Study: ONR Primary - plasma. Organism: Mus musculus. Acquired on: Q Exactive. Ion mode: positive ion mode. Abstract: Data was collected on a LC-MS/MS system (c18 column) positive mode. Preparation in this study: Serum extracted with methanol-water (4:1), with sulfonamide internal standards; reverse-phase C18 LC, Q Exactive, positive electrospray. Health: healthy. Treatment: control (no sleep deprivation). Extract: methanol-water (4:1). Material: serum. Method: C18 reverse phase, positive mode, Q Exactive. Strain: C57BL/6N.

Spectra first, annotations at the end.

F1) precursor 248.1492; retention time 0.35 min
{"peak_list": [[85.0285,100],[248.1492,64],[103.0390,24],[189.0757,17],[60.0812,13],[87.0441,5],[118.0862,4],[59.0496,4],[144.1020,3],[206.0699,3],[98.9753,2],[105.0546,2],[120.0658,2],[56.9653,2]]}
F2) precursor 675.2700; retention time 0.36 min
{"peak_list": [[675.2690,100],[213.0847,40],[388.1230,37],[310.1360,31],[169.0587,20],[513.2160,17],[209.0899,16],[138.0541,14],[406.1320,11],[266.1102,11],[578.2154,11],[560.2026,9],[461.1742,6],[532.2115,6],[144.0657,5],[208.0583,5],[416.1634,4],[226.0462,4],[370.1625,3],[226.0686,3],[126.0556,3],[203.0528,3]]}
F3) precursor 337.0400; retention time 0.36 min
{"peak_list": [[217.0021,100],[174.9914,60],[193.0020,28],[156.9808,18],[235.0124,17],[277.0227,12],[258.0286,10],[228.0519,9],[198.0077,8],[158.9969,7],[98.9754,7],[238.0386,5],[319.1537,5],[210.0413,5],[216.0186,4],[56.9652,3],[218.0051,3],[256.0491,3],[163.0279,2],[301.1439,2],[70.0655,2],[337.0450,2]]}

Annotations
F1 (248.1492): [M+H]+ of CAR 4:0;O, C11H21NO5; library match, given at the level the spectrum supports.
Peak formulas, by exact mass: m/z 60.0812 C3H10N+; m/z 85.0285 C4H5O2+; m/z 103.0390 C4H7O3+; m/z 144.1020 C7H14NO2+; m/z 189.0757 C8H13O5+; m/z 248.1492 C11H22NO5+ precursor
F2 (675.2700): Ion C26H44N4NaO15+, likely [M+Na]+ of C26H44N4O15; structure open. Another ion of the same compound would help confirm this.
Peak formulas, by exact mass: m/z 126.0556 C6H8NO2+; m/z 138.0541 C7H8NO2+; m/z 144.0657 C6H10NO3+; m/z 169.0587 C5H10N2NaO3+; m/z 203.0528 C6H12NaO6+; m/z 208.0583 C8H11NNaO4+; m/z 209.0899 C8H14N2NaO3+; m/z 213.0847 C7H14N2NaO4+; m/z 226.0462 C8H8N3O5+; m/z 226.0686 C8H13NNaO5+; m/z 266.1102 C10H17N3NaO4+; m/z 310.1360 C12H21N3NaO5+; m/z 416.1634 C15H27N3NaO9+; m/z 578.2154 C21H37N3NaO14+; m/z 675.2690 C26H44N4NaO15+ precursor
F3 (337.0400): Unassigned.
